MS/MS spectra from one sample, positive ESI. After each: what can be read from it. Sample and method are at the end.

Spectrum(title=1, selected_ion_mz=283.1648, charge="1+", peaks=[(72.0808, 1000, "C4H10N+"), (89.1072, 309, "C4H13N2+ (C10H10O4 lost)"), (114.0911, 33), (126.0914, 45, "C7H12NO+ (C7H11NO3 lost)"), (153.0545, 284, "C8H9O3+ (C6H14N2O lost)"), (195.0650, 62, "C10H11O4+ (C4H12N2 lost)"), (265.1539, 32), (266.1384, 439, "C14H20NO4+ (NH3 lost)"), (283.1655, 44, "C14H23N2O4+ (precursor)")])
ID: C14H23N2O4+; most likely C14H22N2O4 as [M+H]+. No structure assigned. Likely class: Phenols. Estimated probability 1.00. tR 173 s.

Spectrum(title=2, selected_ion_mz=255.1636, charge="1+", peaks=[(72.0807, 201, "C4H10N+ (C8H13N3S lost)"), (89.1072, 203, "C4H13N2+ (C8H10N2S lost)"), (167.0639, 1000, "C8H11N2S+ (C4H12N2 lost)"), (238.1372, 151, "C12H20N3S+ (NH3 lost)"), (255.1636, 45, "C12H23N4S+ (precursor)")])
ID: Level 4: C12H22N4S | [M+H]+. tR 175 s.

Spectrum(title=3, selected_ion_mz=256.1751, charge="1+", peaks=[(89.0596, 1000, "C4H9O2+ (*CCOCCO)"), (133.0858, 508, "C6H13O3+ (*CCOCCOCCO)"), (151.0965, 44, "C6H15O4+ (*OCCOCCOCCO)"), (177.1120, 61, "C8H17O4+ (*CCOCCOCCOCCO)"), (195.1231, 38), (239.1485, 107, "C10H23O6+ (NH3 lost)")])
ID: C10H22O6, seen as [M+NH4]+; assigned to pentaethylene glycol, OCCOCCOCCOCCOCCO. Likely class: Organooxygen compounds. Estimated probability 0.91. tR 184 s.
Candidates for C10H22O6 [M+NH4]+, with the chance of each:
  pentaethylene glycol, OCCOCCOCCOCCOCCO, p=0.91
  something else, p=0.09

Spectrum(title=4, selected_ion_mz=281.1590, charge="1+", peaks=[(55.0544, 101, "C4H7+"), (57.0701, 1000, "C4H9+"), (59.0493, 34), (69.0335, 58, "C4H5O+"), (83.0854, 683, "C6H11+ (C6H14O7 lost)"), (85.0283, 744, "C4H5O2+ (C8H20O5 lost)"), (97.0283, 128, "C5H5O2+ (C7H20O5 lost)"), (101.0960, 408, "C6H13O+ (C6H12O6 lost)"), (109.0284, 73, "C6H5O2+ (C6H20O5 lost)"), (127.0389, 254, "C6H7O3+ (C6H18O4 lost)"), (145.0494, 313, "C6H9O4+ (C6H16O3 lost)"), (163.0598, 142, "C6H11O5+ (C6H14O2 lost)")])
ID: C12H25O7+; most likely C12H24O7 as [M+H]+. No structure assigned. Estimated probability 0.98. tR 192 s.

Spectrum(title=5, selected_ion_mz=374.1992, charge="1+", peaks=[(106.0649, 35), (143.0854, 118, "C11H11+"), (145.1008, 46, "C11H13+"), (157.1009, 266, "C12H13+"), (159.1167, 204, "C12H15+"), (161.0416, 70, "C10H9S+"), (171.1166, 78, "C13H15+"), (199.1479, 1000, "C15H19+ (C3H13NO5S lost)"), (217.1585, 474, "C15H21O+ (C3H11NO4S lost)"), (231.1200, 37)])
ID: Ion formula C18H32NO5S+; adduct and structure open. Estimated probability 0.94. tR 194 s.

Spectrum(title=6, selected_ion_mz=138.0912, charge="1+", peaks=[(92.0493, 69, "C6H6N+ (C2H6O lost)"), (93.0698, 35), (109.0521, 753, "C6H7NO+•"), (110.0599, 1000, "C6H8NO+ (C2H4 lost)"), (111.0440, 31), (121.0646, 134, "C8H9O+ (NH3 lost)"), (138.0912, 428, "C8H12NO+ (precursor)")])
ID: Formula only (level 4): ion C8H12NO+; adduct uncertain. tR 194 s.

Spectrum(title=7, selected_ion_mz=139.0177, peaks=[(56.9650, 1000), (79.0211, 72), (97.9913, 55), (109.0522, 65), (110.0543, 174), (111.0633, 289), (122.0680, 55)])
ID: Unknown. tR 195 s.

Spectrum(title=8, selected_ion_mz=236.0583, charge="1+", peaks=[(56.0497, 179, "C3H6N+ (C5H8O5S lost)"), (61.0108, 1000, "C2H5S+ (C6H9NO5 lost)"), (70.0651, 79), (86.0963, 60), (98.0600, 82), (102.0550, 43, "C4H8NO2+ (C4H6O3S lost)"), (104.0527, 161, "C4H10NS+ (C4H4O5 lost)"), (120.0807, 90), (124.0391, 42), (142.0498, 940, "C6H8NO3+ (C2H6O2S lost)"), (150.0580, 57), (170.0445, 403, "C7H8NO4+ (CH6OS lost)"), (175.1185, 35), (188.0551, 539, "C7H10NO5+ (CH4S lost)"), (190.0528, 121, "C7H12NO3S+ (CH2O2 lost)"), (190.1222, 32)])
ID: Level 3: related to the [M+H]+ ion of Methionine, CSCCC(N)C(=O)O, with +C3H2O3 (+86.0004 Da). That gives C8H13NO5S ([M+H]+). The formula is firmer than the structure. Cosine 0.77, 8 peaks. tR 195 s.

Spectrum(title=9, selected_ion_mz=181.0857, charge="1+", peaks=[(77.0383, 12, "C6H5+ (C4H8O3 lost)"), (91.0541, 107, "C7H7+ (C3H6O3 lost)"), (93.0698, 183, "C7H9+ (C3H4O3 lost)"), (95.0490, 29, "C6H7O+ (C4H6O2 lost)"), (103.0541, 67, "C8H7+ (C2H6O3 lost)"), (105.0445, 10), (119.0492, 20, "C8H7O+ (C2H6O2 lost)"), (120.0566, 13), (121.0646, 284, "C8H9O+ (C2H4O2 lost)"), (125.0594, 12, "C7H9O2+ (C3H4O lost)"), (131.0602, 12), (137.0596, 10), (138.0673, 24), (148.0517, 20), (149.0595, 141, "C9H9O2+ (CH4O lost)"), (151.0387, 12, "C8H7O3+ (C2H6 lost)"), (163.0387, 14), (166.0622, 150, "C9H10O3+•"), (181.0856, 1000, "C10H13O3+ (precursor)")])
ID: Ion formula C10H13O3+; adduct and structure open. Estimated probability 1.00. tR 198 s.
Candidates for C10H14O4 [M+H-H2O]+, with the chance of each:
  1-(4-hydroxy-3,5-dimethoxyphenyl)ethanol, COc1cc(C(C)O)cc(OC)c1O, p=0.18
  4-(2-hydroxyethyl)-2,6-dimethoxyphenol, COc1cc(CCO)cc(OC)c1O, p=0.04
  something else, p=0.78

Spectrum(title=10, selected_ion_mz=281.1127, charge="1+", peaks=[(57.0700, 74), (83.0853, 52), (84.0807, 199), (85.0283, 52), (86.0964, 130), (88.0392, 427, "C3H6NO2+ (C10H11NO3 lost)"), (91.0543, 80, "C7H7+ (C6H10N2O5 lost)"), (120.0807, 1000, "C8H10N+ (C5H7NO5 lost)"), (129.1021, 490), (130.0652, 45, "C9H8N+ (C4H9NO5 lost)"), (131.0491, 44, "C9H7O+ (C4H10N2O4 lost)"), (149.0596, 51, "C9H9O2+ (C4H8N2O3 lost)"), (166.0861, 731, "C9H12NO2+ (C4H5NO3 lost)"), (172.0757, 51, "C11H10NO+ (C2H7NO4 lost)"), (175.0863, 451, "C10H11N2O+ (C3H6O4 lost)"), (190.0860, 50, "C11H12NO2+ (C2H5NO3 lost)"), (192.9950, 106), (200.0704, 456, "C12H10NO2+ (CH7NO3 lost)"), (221.0923, 138, "C11H13N2O3+ (C2H4O2 lost)"), (235.1071, 193, "C12H15N2O3+ (CH2O2 lost)"), (246.0757, 91, "C13H12NO4+ (H2O + NH3 lost)"), (264.0695, 69)])
ID: Tentative: Asp-Phe (C13H16N2O5, [M+H]+), NC(CC(=O)O)C(O)=NC(Cc1ccccc1)C(=O)O, or a close isomer. (Carboxylic acids and derivatives). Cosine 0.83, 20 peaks. tR 199 s.

Spectrum(title=11, selected_ion_mz=326.1442, charge="1+", peaks=[(61.0285, 40, "C2H5O2+"), (69.0335, 182, "C4H5O+"), (73.0284, 52, "C3H5O2+"), (81.0334, 108, "C5H5O+"), (85.0283, 1000, "C4H5O2+"), (87.0076, 317, "C3H3O3+"), (97.0283, 357, "C5H5O2+"), (99.0440, 139, "C5H7O2+"), (105.0182, 934, "C3H5O4+"), (109.0283, 291, "C6H5O2+"), (127.0388, 933, "C6H7O3+ (C6H17NO6 lost)"), (129.0910, 71, "C7H13O2+ (C5H11NO7 lost)"), (145.0493, 343, "C6H9O4+ (C6H15NO5 lost)"), (147.0286, 37), (159.0286, 174, "C6H7O5+ (C6H17NO4 lost)"), (189.0390, 42), (231.0495, 128, "C9H11O7+ (C3H13NO2 lost)")])
ID: C12H24NO9+; most likely C12H20O9 as [M+NH4]+. No structure assigned. Likely class: Organooxygen compounds. Estimated probability 0.99. tR 209 s.
Candidates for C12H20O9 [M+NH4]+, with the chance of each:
  CC(C)OC1OC(COC(=O)CC(=O)O)C(O)C(O)C1O (in silico), p=0.15
  CCCOC1OC(COC(=O)CC(=O)O)C(O)C(O)C1O (in silico), p=0.07
  something else, p=0.78

Spectrum(title=12, selected_ion_mz=309.2169, charge="1+", peaks=[(132.0806, 283, "C9H10N+ (C8H19NO3 lost)"), (149.1071, 530, "C9H13N2+ (C8H16O3 lost)"), (273.1956, 1000, "C17H25N2O+ (2 H2O lost)"), (291.2062, 140, "C17H27N2O2+ (H2O lost)"), (309.2164, 39, "C17H29N2O3+ (precursor)")])
ID: C17H29N2O3+; most likely C17H28N2O3 as [M+H]+. No structure assigned. Likely class: Pyridines and derivatives. Estimated probability 0.97. tR 210 s.

Spectrum(title=13, selected_ion_mz=387.1255, charge="1+", peaks=[(139.0728, 115, "C6H12NaO2+"), (245.0625, 57, "C8H14NaO7+ (C7H10O3 lost)"), (271.0419, 33), (289.0522, 78, "C9H14NaO9+ (C6H10O lost)"), (301.1251, 232, "C12H22NaO7+ (C3H2O3 lost)"), (343.1356, 1000, "C14H24NaO8+ (CO2 lost)"), (387.1253, 693, "C15H24NaO10+ (precursor)")])
ID: C15H24NaO10+; most likely C15H24O10 as [M+Na]+. No structure assigned. Estimated probability 0.99. tR 216 s.

Spectrum(title=14, selected_ion_mz=175.1479, charge="1+", peaks=[(55.0544, 17), (69.0699, 123, "C5H9+ (C8H10 lost)"), (81.0697, 17), (83.0854, 34, "C6H11+ (C7H8 lost)"), (91.0538, 18), (95.0854, 29, "C7H11+ (C6H8 lost)"), (105.0698, 91, "C8H9+ (C5H10 lost)"), (107.0854, 24, "C8H11+ (C5H8 lost)"), (119.0854, 465, "C9H11+ (C4H8 lost)"), (133.1010, 399, "C10H13+ (C3H6 lost)"), (147.1166, 57, "C11H15+ (C2H4 lost)"), (160.1243, 19), (173.1323, 20), (175.1479, 1000, "C13H19+ (precursor)")])
ID: Ion formula C13H19+; adduct and structure open. Estimated probability 1.00. tR 219 s.
Candidates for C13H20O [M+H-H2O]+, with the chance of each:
  2,5,5-trimethyl-1,3,6,7-tetrahydronaphthalen-2-ol, CC1(O)CC=C2C(=CCCC2(C)C)C1, p=0.12
  CC1=CC2=CC(O)CC(C)(C)C2CC1 (in silico), p=0.03
  something else, p=0.85

Spectrum(title=15, selected_ion_mz=353.1953, charge="1+", peaks=[(69.0337, 145, "C4H5O+"), (69.0699, 144, "C5H9+"), (85.0282, 81, "C4H5O2+"), (95.0855, 82, "C7H11+"), (107.0856, 101, "C8H11+"), (119.0857, 31), (121.1011, 87, "C9H13+"), (127.0384, 46, "C6H7O3+"), (131.0854, 66, "C10H11+"), (133.1012, 86, "C10H13+"), (135.0805, 141, "C9H11O+"), (147.1169, 62, "C11H15+"), (149.0961, 62, "C10H13O+"), (163.1482, 68, "C12H19+ (C7H10O6 lost)"), (173.1322, 295, "C13H17+ (C6H12O6 lost)"), (179.0342, 52, "C9H7O4+ (C10H22O2 lost)"), (191.1429, 1000, "C13H19O+ (C6H10O5 lost)")])
ID: Ion formula C19H29O6+; adduct and structure open. Estimated probability 0.99. tR 220 s.

Spectrum(title=16, selected_ion_mz=229.1543, charge="1+", peaks=[(83.0854, 70, "C6H11+ (C5H10N2O3 lost)"), (84.0443, 206, "C4H6NO+ (C7H15NO2 lost)"), (100.1120, 1000, "C6H14N+ (C5H7NO3 lost)"), (130.0498, 365, "C5H8NO3+ (C6H13N lost)"), (183.1490, 211, "C10H19N2O+ (CH2O2 lost)"), (212.1278, 596, "C11H18NO3+ (NH3 lost)"), (229.1544, 202, "C11H21N2O3+ (precursor)")])
ID: C11H21N2O3+; most likely C11H20N2O3 as [M+H]+. No structure assigned. Likely class: Carboxylic acids and derivatives. Estimated probability 0.99. tR 222 s.
Candidates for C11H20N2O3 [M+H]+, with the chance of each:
  2-amino-5-(cyclohexylamino)-5-oxopentanoic acid, NC(CCC(=O)NC1CCCCC1)C(=O)O, p=0.49
  something else, p=0.51

Spectrum(title=17, selected_ion_mz=312.1648, charge="1+", peaks=[(61.0284, 43, "C2H5O2+"), (69.0335, 31), (69.0698, 107, "C5H9+"), (85.0283, 1000, "C4H5O2+"), (86.0965, 59), (87.0443, 35), (97.0284, 231, "C5H5O2+"), (99.0439, 31), (109.0282, 54, "C6H5O2+"), (110.0712, 33), (127.0391, 290, "C6H7O3+ (C6H19NO5 lost)"), (145.0497, 305, "C6H9O4+ (C6H17NO4 lost)"), (145.0651, 52, "C10H9O+ (C2H17NO7 lost)"), (170.0917, 41), (225.0910, 114), (227.0824, 45), (237.1340, 30), (243.0791, 52), (260.7561, 31)])
ID: C12H26NO8+; most likely C12H22O8 as [M+NH4]+. No structure assigned. Estimated probability 0.95. tR 224 s.

Spectrum(title=18, selected_ion_mz=344.2274, charge="1+", peaks=[(89.0596, 1000, "C4H9O2+ (*CCOCCO)"), (133.0858, 529, "C6H13O3+ (*CCOCCOCCO)"), (147.0438, 133, "C9H7O2+ (C5H27NO6 lost)"), (165.0545, 70, "C9H9O3+ (C5H25NO5 lost)"), (177.1120, 70, "C8H17O4+ (*CCOCCOCCOCCO)")])
ID: C14H30O8, seen as [M+NH4]+; assigned to heptaethylene glycol, OCCOCCOCCOCCOCCOCCOCCO. Likely class: Organooxygen compounds. Estimated probability 0.93. tR 224 s.
Candidates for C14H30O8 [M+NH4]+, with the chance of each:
  heptaethylene glycol, OCCOCCOCCOCCOCCOCCOCCO, p=0.93
  something else, p=0.07

Spectrum(title=19, selected_ion_mz=239.1362, charge="1+", peaks=[(152.0316, 553, "C5H7NNaO3+ (C5H13N lost)"), (194.1149, 352, "C9H17NNaO2+ (CH3NO lost)"), (221.1258, 1000, "C10H18N2NaO2+ (H2O lost)"), (222.1100, 109, "C10H17NNaO3+ (NH3 lost)"), (239.1359, 407, "C10H20N2NaO3+ (precursor)")])
ID: C10H20N2NaO3+; most likely C10H20N2O3 as [M+Na]+. No structure assigned. Estimated probability 0.99. tR 225 s.
Candidates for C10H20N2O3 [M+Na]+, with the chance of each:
  5-amino-5-oxo-2-(pentylamino)pentanoic acid, CCCCCNC(CCC(N)=O)C(=O)O, p=0.05
  5-amino-2-(3-methylbutylamino)-5-oxopentanoic acid, CC(C)CCNC(CCC(N)=O)C(=O)O, p=0.03
  5-amino-5-oxo-2-(pentan-2-ylamino)pentanoic acid, CCCC(C)NC(CCC(N)=O)C(=O)O, p=0.03
  something else, p=0.89

Spectrum(title=20, selected_ion_mz=316.2114, charge="1+", peaks=[(62.0602, 56, "C2H8NO+"), (81.0698, 42, "C6H9+"), (102.0913, 1000, "C5H12NO+"), (115.0389, 39), (123.1167, 232, "C9H15+ (C7H15NO5 lost)"), (128.1069, 37), (316.2114, 184, "C16H30NO5+ (precursor)")])
ID: C16H30NO5+; most likely C16H29NO5 as [M+H]+. No structure assigned. Likely class: Fatty Acyls. Estimated probability 0.91. tR 228 s.
Candidates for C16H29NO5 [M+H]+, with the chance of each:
  COC(=O)CCC(=O)OCCN1C(C)(C)CC(O)CC1(C)C, p=0.11
  CC1(C)CC(OC(=O)CCCC(=O)O)CC(C)(C)N1CCO (in silico), p=0.03
  COC(=O)CCC(=O)OC1CC(C)(C)N(CCO)C(C)(C)C1 (in silico), p=0.03
  something else, p=0.83

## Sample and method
Organism or sample type: Nicotiana benthamiana
Acquired on: Q Exactive
Treatment: fed cinnamic acid-d6
Genotype: transient expression of PmSPS1, KOMT1 and CYP719A26
Dataset: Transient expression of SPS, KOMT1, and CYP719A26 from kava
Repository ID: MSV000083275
